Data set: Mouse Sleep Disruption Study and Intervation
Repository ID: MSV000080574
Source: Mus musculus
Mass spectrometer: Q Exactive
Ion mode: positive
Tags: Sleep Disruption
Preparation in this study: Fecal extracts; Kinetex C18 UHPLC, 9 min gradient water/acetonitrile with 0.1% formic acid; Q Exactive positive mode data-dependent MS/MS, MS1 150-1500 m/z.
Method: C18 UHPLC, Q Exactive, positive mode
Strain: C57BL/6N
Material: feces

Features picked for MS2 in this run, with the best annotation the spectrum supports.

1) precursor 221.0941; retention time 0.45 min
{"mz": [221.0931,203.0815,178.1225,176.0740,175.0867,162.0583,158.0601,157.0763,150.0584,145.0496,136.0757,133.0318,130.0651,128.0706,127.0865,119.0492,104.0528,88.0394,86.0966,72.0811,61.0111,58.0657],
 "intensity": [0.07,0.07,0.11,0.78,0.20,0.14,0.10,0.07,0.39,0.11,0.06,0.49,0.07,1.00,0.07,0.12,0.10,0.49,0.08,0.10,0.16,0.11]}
Likely formula C8H16N2O3S ([M+H]+, ion C8H17N2O3S+). Class: Carboxylic acids and derivatives.
Peak formulas, by exact mass: m/z 58.0657 C3H8N+ | m/z 61.0111 C2H5S+ | m/z 72.0811 C4H10N+ | m/z 86.0966 C5H12N+ | m/z 88.0394 C3H6NO2+ | m/z 104.0528 C4H10NS+ | m/z 119.0492 C8H7O+ | m/z 127.0865 C6H11N2O+ (loss of C2H6O2S) | m/z 128.0706 C6H10NO2+ (loss of C2H7NOS) | m/z 133.0318 C5H9O2S+ (loss of C3H8N2O) | m/z 136.0757 C8H10NO+ (loss of H7NO2S) | m/z 150.0584 C5H12NO2S+ (loss of C3H5NO) | m/z 162.0583 C6H12NO2S+ (loss of C2H5NO) | m/z 176.0740 C7H14NO2S+ (loss of CH3NO) | m/z 221.0931 precursor
Possible structures for C8H16N2O3S [M+H]+ (probability): 19% Alanyl-methionine, CSCCC(NC(=O)C(C)N)C(=O)O | 81% other

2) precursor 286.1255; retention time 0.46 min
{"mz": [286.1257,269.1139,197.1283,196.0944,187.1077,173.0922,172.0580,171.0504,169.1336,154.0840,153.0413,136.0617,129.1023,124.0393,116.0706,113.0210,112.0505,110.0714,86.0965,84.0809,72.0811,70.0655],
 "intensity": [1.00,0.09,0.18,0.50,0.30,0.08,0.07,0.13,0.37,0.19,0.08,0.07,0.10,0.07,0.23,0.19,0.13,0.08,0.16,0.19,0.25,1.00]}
Ion formula C11H21NNaO6+; adduct and structure open. Another ion of the same compound would help confirm this.
Peak formulas, by exact mass: m/z 70.0655 C4H8N+ | m/z 72.0811 C4H10N+ | m/z 84.0809 C5H10N+ | m/z 86.0965 C5H12N+ | m/z 113.0210 C3H6NaO3+ | m/z 116.0706 C5H10NO2+ | m/z 124.0393 C6H6NO2+ | m/z 154.0840 C6H13NNaO2+ | m/z 172.0580 C5H11NNaO4+ | m/z 196.0944 C8H15NNaO3+ (loss of C3H6O3) | m/z 286.1257 precursor

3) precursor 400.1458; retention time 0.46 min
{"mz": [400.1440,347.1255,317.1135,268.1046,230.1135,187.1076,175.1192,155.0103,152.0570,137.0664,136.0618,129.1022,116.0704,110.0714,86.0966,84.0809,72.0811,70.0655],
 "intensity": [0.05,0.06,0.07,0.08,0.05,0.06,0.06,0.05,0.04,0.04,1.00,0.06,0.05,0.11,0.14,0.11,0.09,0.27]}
Likely formula C15H21N5O8 ([M+H]+, ion C15H22N5O8+). Class: Purine nucleosides.
Peak formulas, by exact mass: m/z 70.0655 C4H8N+ | m/z 72.0811 C4H10N+ | m/z 84.0809 C5H10N+ | m/z 86.0966 C5H12N+ | m/z 110.0714 C5H8N3+ | m/z 116.0704 C5H10NO2+ | m/z 129.1022 C6H13N2O+ | m/z 136.0618 C5H6N5+ | m/z 152.0570 C5H6N5O+ | m/z 175.1192 C6H15N4O2+ | m/z 187.1076 C8H15N2O3+ | m/z 230.1135 C9H16N3O4+ | m/z 268.1046 C10H14N5O4+ | m/z 400.1440 precursor
Possible structures for C15H21N5O8 [M+H]+ (probability): 15% Nc1ncnc2c1ncn2C1OC(COC2OC(CO)C(O)C2O)C(O)C1O | 11% Nc1ncnc2c1ncn2C1OC(CO)C(O)C1OC1OC(CO)C(O)C1O | 4% Nc1ncnc2c1ncn2C1OC(CO)C(OC2OC(CO)C(O)C2O)C1O | 4% Nc1ncnc2c1ncn2C1OC(COC2OCC(O)C(O)C2O)C(O)C1O | 3% OCC1OC(Nc2ncnc3c2ncn3C2OC(CO)C(O)C2O)C(O)C1O | 63% other

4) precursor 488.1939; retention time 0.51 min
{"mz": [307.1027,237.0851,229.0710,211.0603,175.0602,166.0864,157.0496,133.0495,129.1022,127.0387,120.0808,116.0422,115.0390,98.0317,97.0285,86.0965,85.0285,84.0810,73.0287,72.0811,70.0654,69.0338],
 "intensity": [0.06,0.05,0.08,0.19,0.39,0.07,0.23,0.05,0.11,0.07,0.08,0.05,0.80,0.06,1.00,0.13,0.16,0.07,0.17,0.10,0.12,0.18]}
Likely formula C18H30O14 ([M+NH4]+, ion C18H34NO14+). Class: Organooxygen compounds.
Peak formulas, by exact mass: m/z 69.0338 C4H5O+ | m/z 73.0287 C3H5O2+ | m/z 85.0285 C4H5O2+ | m/z 97.0285 C5H5O2+ | m/z 115.0390 C5H7O3+ | m/z 127.0387 C6H7O3+ | m/z 133.0495 C5H9O4+ | m/z 157.0496 C7H9O4+ | m/z 166.0864 C9H12NO2+ | m/z 175.0602 C7H11O5+ | m/z 211.0603 C10H11O5+ | m/z 229.0710 C10H13O6+ | m/z 307.1027 C12H19O9+

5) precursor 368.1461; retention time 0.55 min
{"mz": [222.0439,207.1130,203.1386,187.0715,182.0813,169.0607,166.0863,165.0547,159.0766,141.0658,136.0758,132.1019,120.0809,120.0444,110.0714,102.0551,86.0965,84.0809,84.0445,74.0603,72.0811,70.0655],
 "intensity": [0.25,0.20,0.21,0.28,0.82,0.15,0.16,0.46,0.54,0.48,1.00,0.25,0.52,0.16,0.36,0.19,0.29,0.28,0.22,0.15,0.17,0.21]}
Likely formula C16H21N3O7 ([M+H]+, ion C16H22N3O7+).
Peak formulas, by exact mass: m/z 70.0655 C4H8N+ | m/z 72.0811 C4H10N+ | m/z 74.0603 C3H8NO+ | m/z 84.0445 C4H6NO+ | m/z 84.0809 C5H10N+ | m/z 86.0965 C5H12N+ | m/z 102.0551 C4H8NO2+ | m/z 110.0714 C5H8N3+ | m/z 120.0444 C7H6NO+ | m/z 120.0809 C8H10N+ | m/z 132.1019 C6H14NO2+ | m/z 136.0758 C8H10NO+ | m/z 141.0658 C6H9N2O2+ | m/z 159.0766 C6H11N2O3+ | m/z 165.0547 C9H9O3+ | m/z 166.0863 C9H12NO2+ | m/z 169.0607 C7H9N2O3+ | m/z 182.0813 C9H12NO3+ | m/z 187.0715 C7H11N2O4+ | m/z 207.1130 C11H15N2O2+

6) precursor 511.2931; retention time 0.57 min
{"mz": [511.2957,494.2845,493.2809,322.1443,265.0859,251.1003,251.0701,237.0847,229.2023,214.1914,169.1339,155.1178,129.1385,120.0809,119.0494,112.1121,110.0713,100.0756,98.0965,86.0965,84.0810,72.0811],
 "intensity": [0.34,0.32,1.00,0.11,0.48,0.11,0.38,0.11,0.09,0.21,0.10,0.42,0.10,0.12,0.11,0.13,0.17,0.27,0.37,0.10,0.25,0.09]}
Likely formula C28H38N4O5 ([M+H]+, ion C28H39N4O5+).
Peak formulas, by exact mass: m/z 72.0811 C4H10N+ | m/z 84.0810 C5H10N+ | m/z 86.0965 C5H12N+ | m/z 98.0965 C6H12N+ | m/z 100.0756 C5H10NO+ | m/z 110.0713 C5H8N3+ | m/z 112.1121 C7H14N+ | m/z 119.0494 C8H7O+ | m/z 120.0809 C8H10N+ | m/z 129.1385 C7H17N2+ | m/z 155.1178 C8H15N2O+ | m/z 169.1339 C9H17N2O+ | m/z 214.1914 C11H24N3O+ | m/z 229.2023 C11H25N4O+ | m/z 251.0701 C16H11O3+ | m/z 265.0859 C17H13O3+ | m/z 322.1443 C20H20NO3+ | m/z 493.2809 C28H37N4O4+ (loss of H2O) | m/z 511.2957 precursor

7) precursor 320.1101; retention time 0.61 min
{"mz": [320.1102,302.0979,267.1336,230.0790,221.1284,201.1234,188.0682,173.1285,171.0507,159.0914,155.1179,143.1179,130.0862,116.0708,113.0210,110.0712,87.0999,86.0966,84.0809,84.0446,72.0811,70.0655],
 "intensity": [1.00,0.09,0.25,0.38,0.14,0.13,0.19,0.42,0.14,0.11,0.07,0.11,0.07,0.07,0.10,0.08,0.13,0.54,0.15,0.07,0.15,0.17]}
Likely formula C14H19NO6 ([M+Na]+, ion C14H19NNaO6+).
Peak formulas, by exact mass: m/z 70.0655 C4H8N+ | m/z 72.0811 C4H10N+ | m/z 84.0446 C4H6NO+ | m/z 84.0809 C5H10N+ | m/z 86.0966 C5H12N+ | m/z 113.0210 C3H6NaO3+ | m/z 116.0708 C5H10NO2+ | m/z 130.0862 C6H12NO2+ | m/z 188.0682 C9H11NNaO2+ | m/z 230.0790 C11H13NNaO3+ (loss of C3H6O3) | m/z 302.0979 C14H17NNaO5+ (loss of H2O) | m/z 320.1102 precursor

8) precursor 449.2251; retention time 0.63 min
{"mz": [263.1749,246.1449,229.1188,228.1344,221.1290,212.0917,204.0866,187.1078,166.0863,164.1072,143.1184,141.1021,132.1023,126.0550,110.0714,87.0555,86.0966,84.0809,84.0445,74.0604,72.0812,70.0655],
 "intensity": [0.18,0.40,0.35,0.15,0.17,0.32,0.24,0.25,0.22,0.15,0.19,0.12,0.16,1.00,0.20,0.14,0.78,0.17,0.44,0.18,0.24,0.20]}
Likely formula C18H32N4O9 ([M+H]+, ion C18H33N4O9+).
Peak formulas, by exact mass: m/z 70.0655 C4H8N+ | m/z 72.0812 C4H10N+ | m/z 74.0604 C3H8NO+ | m/z 84.0445 C4H6NO+ | m/z 84.0809 C5H10N+ | m/z 86.0966 C5H12N+ | m/z 87.0555 C3H7N2O+ | m/z 110.0714 C5H8N3+ | m/z 126.0550 C6H8NO2+ | m/z 132.1023 C6H14NO2+ | m/z 141.1021 C7H13N2O+ | m/z 143.1184 C7H15N2O+ | m/z 164.1072 C10H14NO+ | m/z 166.0863 C9H12NO2+ | m/z 187.1078 C8H15N2O3+ | m/z 204.0866 C8H14NO5+ | m/z 212.0917 C10H14NO4+ | m/z 221.1290 C12H17N2O2+ | m/z 228.1344 C10H18N3O3+ | m/z 229.1188 C10H17N2O4+ | m/z 246.1449 C10H20N3O4+ | m/z 263.1749 C15H23N2O2+
Possible structures for C18H32N4O9 [M+H]+ (probability): 9% CCC(C)C(NC(=O)C(N)CC(=O)NC1OC(CO)C(O)C(O)C1NC(C)=O)C(=O)O (in silico) | 3% CC(=O)NC1C(NC(=O)CC(N)C(=O)NC(CC(C)C)C(=O)O)OC(CO)C(O)C1O (in silico) | 88% other

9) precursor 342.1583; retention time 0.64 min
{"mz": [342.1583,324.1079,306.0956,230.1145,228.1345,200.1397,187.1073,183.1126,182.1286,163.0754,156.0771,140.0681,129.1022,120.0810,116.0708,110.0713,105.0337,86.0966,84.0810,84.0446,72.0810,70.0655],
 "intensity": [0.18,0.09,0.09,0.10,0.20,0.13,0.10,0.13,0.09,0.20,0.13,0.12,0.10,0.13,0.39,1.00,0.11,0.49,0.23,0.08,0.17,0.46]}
Ion formula C17H20N5O3+; adduct and structure open. Class: Carboxylic acids and derivatives.
Peak formulas, by exact mass: m/z 70.0655 C4H8N+ | m/z 72.0810 C4H10N+ | m/z 84.0446 C4H6NO+ | m/z 84.0810 C5H10N+ | m/z 86.0966 C5H12N+ | m/z 105.0337 C7H5O+ | m/z 110.0713 C5H8N3+ | m/z 116.0708 C5H10NO2+ | m/z 120.0810 C8H10N+ | m/z 129.1022 C6H13N2O+ | m/z 156.0771 C6H10N3O2+ | m/z 163.0754 C10H11O2+ | m/z 182.1286 C9H16N3O+ | m/z 183.1126 C9H15N2O2+ | m/z 187.1073 C8H15N2O3+ | m/z 342.1583 precursor

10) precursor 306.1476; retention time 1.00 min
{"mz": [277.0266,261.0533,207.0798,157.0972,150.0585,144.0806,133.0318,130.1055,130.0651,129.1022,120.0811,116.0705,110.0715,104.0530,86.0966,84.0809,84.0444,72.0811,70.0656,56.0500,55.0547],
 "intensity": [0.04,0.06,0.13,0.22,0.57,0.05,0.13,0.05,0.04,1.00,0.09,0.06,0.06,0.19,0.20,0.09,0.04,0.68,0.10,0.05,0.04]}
Likely formula C12H23N3O4S ([M+H]+, ion C12H24N3O4S+).
Peak formulas, by exact mass: m/z 55.0547 C4H7+ | m/z 56.0500 C3H6N+ | m/z 70.0656 C4H8N+ | m/z 72.0811 C4H10N+ | m/z 84.0444 C4H6NO+ | m/z 84.0809 C5H10N+ | m/z 86.0966 C5H12N+ | m/z 104.0530 C4H10NS+ | m/z 110.0715 C5H8N3+ | m/z 116.0705 C5H10NO2+ | m/z 120.0811 C8H10N+ | m/z 129.1022 C6H13N2O+ | m/z 130.0651 C9H8N+ | m/z 133.0318 C5H9O2S+ | m/z 144.0806 C10H10N+ | m/z 150.0585 C5H12NO2S+ | m/z 157.0972 C7H13N2O2+ | m/z 207.0798 C7H15N2O3S+ (loss of C5H9NO)
Possible structures for C12H23N3O4S [M+H]+ (probability): 23% Val-Gly-Met, CSCCC(NC(=O)CNC(=O)C(N)C(C)C)C(=O)O | 10% Gly-Val-Met, CSCCC(NC(=O)C(NC(=O)CN)C(C)C)C(=O)O | 67% other

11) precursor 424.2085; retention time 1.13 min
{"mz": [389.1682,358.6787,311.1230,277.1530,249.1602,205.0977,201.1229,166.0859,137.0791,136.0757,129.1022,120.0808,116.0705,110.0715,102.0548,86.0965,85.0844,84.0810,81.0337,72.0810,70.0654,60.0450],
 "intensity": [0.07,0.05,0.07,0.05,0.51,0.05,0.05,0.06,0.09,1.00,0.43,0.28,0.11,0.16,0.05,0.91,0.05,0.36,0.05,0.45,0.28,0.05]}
Likely formula C20H29N3O7 ([M+H]+, ion C20H30N3O7+). Class: Polypeptides.
Peak formulas, by exact mass: m/z 60.0450 C2H6NO+ | m/z 70.0654 C4H8N+ | m/z 72.0810 C4H10N+ | m/z 81.0337 C5H5O+ | m/z 84.0810 C5H10N+ | m/z 86.0965 C5H12N+ | m/z 102.0548 C4H8NO2+ | m/z 110.0715 C5H8N3+ | m/z 116.0705 C5H10NO2+ | m/z 120.0808 C8H10N+ | m/z 129.1022 C6H13N2O+ | m/z 136.0757 C8H10NO+ | m/z 166.0859 C9H12NO2+ | m/z 201.1229 C9H17N2O3+ | m/z 205.0977 C11H13N2O2+ | m/z 249.1602 C14H21N2O2+ | m/z 277.1530 C15H21N2O3+ | m/z 311.1230 C14H19N2O6+ | m/z 389.1682 C20H25N2O6+ (loss of H2O + NH3)
Possible structures for C20H29N3O7 [M+H]+ (probability): 43% Ile-Tyr-Glu, CCC(C)C(N)C(=O)NC(Cc1ccc(O)cc1)C(=O)NC(CCC(=O)O)C(=O)O | 7% Leu-Tyr-Glu, CC(C)CC(N)C(=O)NC(Cc1ccc(O)cc1)C(=O)NC(CCC(=O)O)C(=O)O | 50% other

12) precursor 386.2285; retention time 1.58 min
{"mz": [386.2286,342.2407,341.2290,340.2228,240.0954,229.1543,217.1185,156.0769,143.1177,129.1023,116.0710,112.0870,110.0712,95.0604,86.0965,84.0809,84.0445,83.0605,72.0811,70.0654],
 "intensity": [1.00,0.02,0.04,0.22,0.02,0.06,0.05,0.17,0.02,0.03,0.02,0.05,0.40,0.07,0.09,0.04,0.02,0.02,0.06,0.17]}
Tentative composition C18H32N3O6+. Class: Carboxylic acids and derivatives.
Peak formulas, by exact mass: m/z 70.0654 C4H8N+ | m/z 72.0811 C4H10N+ | m/z 83.0605 C4H7N2+ | m/z 84.0445 C4H6NO+ | m/z 84.0809 C5H10N+ | m/z 86.0965 C5H12N+ | m/z 95.0604 C5H7N2+ | m/z 110.0712 C5H8N3+ | m/z 112.0870 C5H10N3+ | m/z 116.0710 C5H10NO2+ | m/z 129.1023 C6H13N2O+ | m/z 143.1177 C7H15N2O+ | m/z 156.0769 C6H10N3O2+ | m/z 217.1185 C9H17N2O4+ | m/z 229.1543 C11H21N2O3+ | m/z 340.2228 C17H30N3O4+ (loss of CH2O2) | m/z 342.2407 C17H32N3O4+ (loss of CO2) | m/z 386.2286 precursor

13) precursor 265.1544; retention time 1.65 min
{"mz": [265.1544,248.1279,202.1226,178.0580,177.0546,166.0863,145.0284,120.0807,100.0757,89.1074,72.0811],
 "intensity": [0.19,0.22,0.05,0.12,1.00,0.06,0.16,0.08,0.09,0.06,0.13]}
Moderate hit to Feruloylputrescine, C(=CC(=O)NCCCCN)c1ccc(O)c(OC)c1; C14H20N2O3 as [M+H]+. The formula is firmer than the structure. Compound class: Phenylpropanoids and polyketides > Cinnamic acids and derivatives.
Peak formulas, by exact mass: m/z 72.0811 C4H10N+ | m/z 89.1074 C4H13N2+ | m/z 145.0284 C9H5O2+ | m/z 177.0546 C10H9O3+ (loss of C4H12N2) | m/z 248.1279 C14H18NO3+ (loss of NH3) | m/z 265.1544 precursor

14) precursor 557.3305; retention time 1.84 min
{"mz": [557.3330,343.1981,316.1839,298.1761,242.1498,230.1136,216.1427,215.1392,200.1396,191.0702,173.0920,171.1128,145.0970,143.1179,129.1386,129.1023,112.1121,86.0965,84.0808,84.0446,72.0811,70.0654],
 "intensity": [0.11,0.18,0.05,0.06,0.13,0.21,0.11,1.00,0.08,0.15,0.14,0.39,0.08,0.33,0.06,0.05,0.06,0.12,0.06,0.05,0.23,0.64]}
Likely formula C25H44N6O8 ([M+H]+, ion C25H45N6O8+).
Peak formulas, by exact mass: m/z 70.0654 C4H8N+ | m/z 72.0811 C4H10N+ | m/z 84.0446 C4H6NO+ | m/z 84.0808 C5H10N+ | m/z 86.0965 C5H12N+ | m/z 112.1121 C7H14N+ | m/z 129.1023 C6H13N2O+ | m/z 129.1386 C7H17N2+ | m/z 143.1179 C7H15N2O+ | m/z 145.0970 C6H13N2O2+ | m/z 171.1128 C8H15N2O2+ | m/z 173.0920 C7H13N2O3+ | m/z 191.0702 C11H11O3+ | m/z 200.1396 C9H18N3O2+ | m/z 215.1392 C10H19N2O3+ | m/z 230.1136 C9H16N3O4+ | m/z 242.1498 C11H20N3O3+ | m/z 298.1761 C14H24N3O4+ | m/z 316.1839 C9H26N5O7+ | m/z 343.1981 C15H27N4O5+ | m/z 557.3330 precursor

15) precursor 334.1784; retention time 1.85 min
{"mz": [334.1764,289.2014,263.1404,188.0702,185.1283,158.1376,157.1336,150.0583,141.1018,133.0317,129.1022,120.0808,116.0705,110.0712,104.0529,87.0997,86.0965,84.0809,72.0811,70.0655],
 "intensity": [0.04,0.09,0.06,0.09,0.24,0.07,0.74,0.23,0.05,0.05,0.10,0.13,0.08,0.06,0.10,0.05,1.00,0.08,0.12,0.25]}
Likely formula C14H27N3O4S ([M+H]+, ion C14H28N3O4S+).
Peak formulas, by exact mass: m/z 70.0655 C4H8N+ | m/z 72.0811 C4H10N+ | m/z 84.0809 C5H10N+ | m/z 86.0965 C5H12N+ | m/z 104.0529 C4H10NS+ | m/z 110.0712 C5H8N3+ | m/z 116.0705 C5H10NO2+ | m/z 120.0808 C8H10N+ | m/z 129.1022 C6H13N2O+ | m/z 133.0317 C5H9O2S+ | m/z 141.1018 C7H13N2O+ | m/z 150.0583 C5H12NO2S+ | m/z 157.1336 C8H17N2O+ | m/z 185.1283 C9H17N2O2+ | m/z 334.1764 precursor
Possible structures for C14H27N3O4S [M+H]+ (probability): 30% Ala-Ile-Met, CCC(C)C(NC(=O)C(C)N)C(=O)NC(CCSC)C(=O)O | 8% Ala-Leu-Met, CSCCC(NC(=O)C(CC(C)C)NC(=O)C(C)N)C(=O)O | 62% other

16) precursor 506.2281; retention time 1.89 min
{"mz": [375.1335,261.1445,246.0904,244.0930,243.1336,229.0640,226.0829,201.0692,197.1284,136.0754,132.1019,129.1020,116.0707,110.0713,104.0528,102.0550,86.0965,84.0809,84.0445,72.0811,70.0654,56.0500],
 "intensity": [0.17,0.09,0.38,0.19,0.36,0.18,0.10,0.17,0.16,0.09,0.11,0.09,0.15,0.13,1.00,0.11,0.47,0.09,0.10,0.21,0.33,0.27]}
Likely formula C20H35N5O8S ([M+H]+, ion C20H36N5O8S+). Class: Polypeptides.
Peak formulas, by exact mass: m/z 56.0500 C3H6N+ | m/z 70.0654 C4H8N+ | m/z 72.0811 C4H10N+ | m/z 84.0445 C4H6NO+ | m/z 84.0809 C5H10N+ | m/z 86.0965 C5H12N+ | m/z 102.0550 C4H8NO2+ | m/z 104.0528 C4H10NS+ | m/z 110.0713 C5H8N3+ | m/z 116.0707 C5H10NO2+ | m/z 129.1020 C6H13N2O+ | m/z 132.1019 C6H14NO2+ | m/z 136.0754 C8H10NO+ | m/z 197.1284 C10H17N2O2+ | m/z 226.0829 C9H12N3O4+ | m/z 243.1336 C11H19N2O4+ | m/z 244.0930 C9H14N3O5+ | m/z 261.1445 C11H21N2O5+ | m/z 375.1335 C14H23N4O6S+
Possible structures for C20H35N5O8S [M+H]+ (probability): 9% CCC(C)C(NC(=O)C(CCC(=O)O)NC(=O)C(CC(N)=O)NC(=O)C(N)CCSC)C(=O)O (in silico) | 6% CSCCC(N)C(=O)NC(CC(N)=O)C(=O)NC(CCC(=O)O)C(=O)NC(CC(C)C)C(=O)O (in silico) | 85% other

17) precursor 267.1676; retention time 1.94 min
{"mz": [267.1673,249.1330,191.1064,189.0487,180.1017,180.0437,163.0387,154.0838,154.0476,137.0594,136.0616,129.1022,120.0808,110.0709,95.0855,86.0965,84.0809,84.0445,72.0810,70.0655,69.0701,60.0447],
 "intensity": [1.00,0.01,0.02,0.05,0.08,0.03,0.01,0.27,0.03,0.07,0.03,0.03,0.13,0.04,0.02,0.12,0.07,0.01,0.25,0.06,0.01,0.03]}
Likely formula C12H24N2O3 ([M+Na]+, ion C12H24N2NaO3+). Class: Carboxylic acids and derivatives.
Peak formulas, by exact mass: m/z 60.0447 C2H6NO+ | m/z 69.0701 C5H9+ | m/z 70.0655 C4H8N+ | m/z 72.0810 C4H10N+ | m/z 84.0445 C4H6NO+ | m/z 84.0809 C5H10N+ | m/z 86.0965 C5H12N+ | m/z 95.0855 C7H11+ | m/z 120.0808 C8H10N+ | m/z 129.1022 C6H13N2O+ | m/z 137.0594 C8H9O2+ | m/z 154.0476 C5H9NNaO3+ | m/z 154.0838 C6H13NNaO2+ | m/z 180.1017 C10H14NO2+ (loss of C2H10NNaO) | m/z 267.1673 precursor

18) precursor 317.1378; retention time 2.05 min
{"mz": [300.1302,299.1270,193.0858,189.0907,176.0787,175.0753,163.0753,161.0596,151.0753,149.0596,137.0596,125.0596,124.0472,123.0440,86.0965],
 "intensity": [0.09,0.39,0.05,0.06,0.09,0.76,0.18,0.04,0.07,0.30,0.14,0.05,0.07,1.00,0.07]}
Ion formula C18H21O5+; adduct and structure open.
Peak formulas, by exact mass: m/z 123.0440 C7H7O2+ | m/z 125.0596 C7H9O2+ | m/z 137.0596 C8H9O2+ | m/z 149.0596 C9H9O2+ | m/z 151.0753 C9H11O2+ | m/z 161.0596 C10H9O2+ | m/z 163.0753 C10H11O2+ | m/z 175.0753 C11H11O2+ | m/z 189.0907 C12H13O2+ | m/z 193.0858 C11H13O3+ | m/z 299.1270 C18H19O4+ (loss of H2O)

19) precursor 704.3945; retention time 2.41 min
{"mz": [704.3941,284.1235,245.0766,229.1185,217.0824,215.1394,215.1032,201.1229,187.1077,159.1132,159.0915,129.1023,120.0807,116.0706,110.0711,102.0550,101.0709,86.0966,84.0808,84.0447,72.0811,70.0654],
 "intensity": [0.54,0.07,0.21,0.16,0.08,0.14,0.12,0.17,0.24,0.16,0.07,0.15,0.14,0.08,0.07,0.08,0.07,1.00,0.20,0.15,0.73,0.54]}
Likely formula C32H55N7O9 ([M+Na]+, ion C32H55N7NaO9+). Class: Polypeptides. Another ion of the same compound would help confirm this.
Peak formulas, by exact mass: m/z 70.0654 C4H8N+ | m/z 72.0811 C4H10N+ | m/z 84.0447 C4H6NO+ | m/z 84.0808 C5H10N+ | m/z 86.0966 C5H12N+ | m/z 101.0709 C4H9N2O+ | m/z 102.0550 C4H8NO2+ | m/z 110.0711 C5H8N3+ | m/z 116.0706 C5H10NO2+ | m/z 120.0807 C8H10N+ | m/z 129.1023 C6H13N2O+ | m/z 159.0915 C10H11N2+ | m/z 159.1132 C7H15N2O2+ | m/z 187.1077 C8H15N2O3+ | m/z 201.1229 C9H17N2O3+ | m/z 704.3941 precursor

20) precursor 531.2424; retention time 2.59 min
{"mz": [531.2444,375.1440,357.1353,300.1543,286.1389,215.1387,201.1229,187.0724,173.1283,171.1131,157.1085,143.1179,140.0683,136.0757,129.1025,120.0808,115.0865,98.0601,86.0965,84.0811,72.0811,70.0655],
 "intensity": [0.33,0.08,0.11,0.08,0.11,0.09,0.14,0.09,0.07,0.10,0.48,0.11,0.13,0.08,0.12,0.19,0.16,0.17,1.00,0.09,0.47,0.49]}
Ion formula C24H36N4NaO8+; adduct and structure open. Another ion of the same compound would help confirm this.
Peak formulas, by exact mass: m/z 70.0655 C4H8N+ | m/z 72.0811 C4H10N+ | m/z 84.0811 C5H10N+ | m/z 86.0965 C5H12N+ | m/z 98.0601 C5H8NO+ | m/z 115.0865 C5H11N2O+ | m/z 120.0808 C8H10N+ | m/z 129.1025 C6H13N2O+ | m/z 136.0757 C8H10NO+ | m/z 140.0683 C5H11NNaO2+ | m/z 143.1179 C7H15N2O+ | m/z 157.1085 C6H13N4O+ | m/z 171.1131 C8H15N2O2+ | m/z 173.1283 C8H17N2O2+ | m/z 201.1229 C9H17N2O3+ | m/z 215.1387 C10H19N2O3+ | m/z 357.1353 C20H21O6+ | m/z 531.2444 precursor

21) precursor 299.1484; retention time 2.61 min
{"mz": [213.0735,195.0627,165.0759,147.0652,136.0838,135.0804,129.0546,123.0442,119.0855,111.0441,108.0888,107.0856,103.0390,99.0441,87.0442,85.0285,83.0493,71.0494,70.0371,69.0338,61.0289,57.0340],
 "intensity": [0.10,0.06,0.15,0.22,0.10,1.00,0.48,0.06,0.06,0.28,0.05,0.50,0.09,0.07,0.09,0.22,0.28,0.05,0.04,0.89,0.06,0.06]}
Likely formula C15H22O6 ([M+H]+, ion C15H23O6+).
Peak formulas, by exact mass: m/z 57.0340 C3H5O+ | m/z 61.0289 C2H5O2+ | m/z 69.0338 C4H5O+ | m/z 71.0494 C4H7O+ | m/z 83.0493 C5H7O+ | m/z 85.0285 C4H5O2+ | m/z 87.0442 C4H7O2+ | m/z 99.0441 C5H7O2+ | m/z 103.0390 C4H7O3+ | m/z 107.0856 C8H11+ | m/z 111.0441 C6H7O2+ | m/z 119.0855 C9H11+ | m/z 123.0442 C7H7O2+ | m/z 129.0546 C6H9O3+ | m/z 135.0804 C9H11O+ | m/z 147.0652 C6H11O4+ | m/z 165.0759 C6H13O5+
Possible structures for C15H22O6 [M+H]+ (probability): 14% Cc1ccc(C2OCC(O)C(C(O)C(O)CO)O2)cc1C | 11% Cc1ccc(C2OC(CO)C(O)C(C(O)CO)O2)cc1C | 5% Cc1ccc(C2OCC(O)C(C(O)C(O)CO)O2)c(C)c1 | 70% other

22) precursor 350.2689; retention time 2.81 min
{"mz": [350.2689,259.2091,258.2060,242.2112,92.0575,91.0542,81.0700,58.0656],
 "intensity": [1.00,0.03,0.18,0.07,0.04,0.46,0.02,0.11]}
Ion formula C21H36NO3+; adduct and structure open.
Peak formulas, by exact mass: m/z 58.0656 C3H8N+ | m/z 81.0700 C6H9+ | m/z 91.0542 C7H7+ | m/z 242.2112 C14H28NO2+ | m/z 258.2060 C14H28NO3+ (loss of C7H8) | m/z 350.2689 precursor

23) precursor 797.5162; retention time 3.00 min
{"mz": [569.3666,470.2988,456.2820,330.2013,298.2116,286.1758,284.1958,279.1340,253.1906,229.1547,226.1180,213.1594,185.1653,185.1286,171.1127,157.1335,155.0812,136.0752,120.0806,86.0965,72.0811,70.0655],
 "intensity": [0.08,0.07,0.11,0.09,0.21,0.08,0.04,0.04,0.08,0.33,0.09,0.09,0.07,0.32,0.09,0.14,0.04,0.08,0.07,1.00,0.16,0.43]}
Likely formula C38H68N8O10 ([M+H]+, ion C38H69N8O10+).
Peak formulas, by exact mass: m/z 70.0655 C4H8N+ | m/z 72.0811 C4H10N+ | m/z 86.0965 C5H12N+ | m/z 120.0806 C8H10N+ | m/z 136.0752 C8H10NO+ | m/z 155.0812 C7H11N2O2+ | m/z 157.1335 C8H17N2O+ | m/z 171.1127 C8H15N2O2+ | m/z 185.1286 C9H17N2O2+ | m/z 185.1653 C10H21N2O+ | m/z 213.1594 C11H21N2O2+ | m/z 226.1180 C10H16N3O3+ | m/z 229.1547 C11H21N2O3+ | m/z 253.1906 C14H25N2O2+ | m/z 284.1958 C14H26N3O3+ | m/z 298.2116 C15H28N3O3+

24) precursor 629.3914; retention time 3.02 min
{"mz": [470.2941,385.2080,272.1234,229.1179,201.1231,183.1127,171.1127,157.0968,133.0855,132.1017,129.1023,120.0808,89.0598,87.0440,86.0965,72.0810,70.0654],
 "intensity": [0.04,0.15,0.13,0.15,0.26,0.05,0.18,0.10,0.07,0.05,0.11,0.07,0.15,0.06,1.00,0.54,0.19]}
Likely formula C29H52N6O9 ([M+H]+, ion C29H53N6O9+).
Peak formulas, by exact mass: m/z 70.0654 C4H8N+ | m/z 72.0810 C4H10N+ | m/z 86.0965 C5H12N+ | m/z 87.0440 C4H7O2+ | m/z 89.0598 C4H9O2+ | m/z 120.0808 C8H10N+ | m/z 129.1023 C6H13N2O+ | m/z 132.1017 C6H14NO2+ | m/z 133.0855 C6H13O3+ | m/z 157.0968 C7H13N2O2+ | m/z 171.1127 C8H15N2O2+ | m/z 183.1127 C9H15N2O2+ | m/z 201.1231 C9H17N2O3+ | m/z 229.1179 C10H17N2O4+ | m/z 272.1234 C11H18N3O5+ | m/z 385.2080 C17H29N4O6+

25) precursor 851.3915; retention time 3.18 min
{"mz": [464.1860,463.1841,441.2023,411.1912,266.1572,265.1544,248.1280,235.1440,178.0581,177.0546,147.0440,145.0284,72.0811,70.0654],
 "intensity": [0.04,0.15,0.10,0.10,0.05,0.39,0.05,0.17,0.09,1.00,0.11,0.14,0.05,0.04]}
Not annotated.
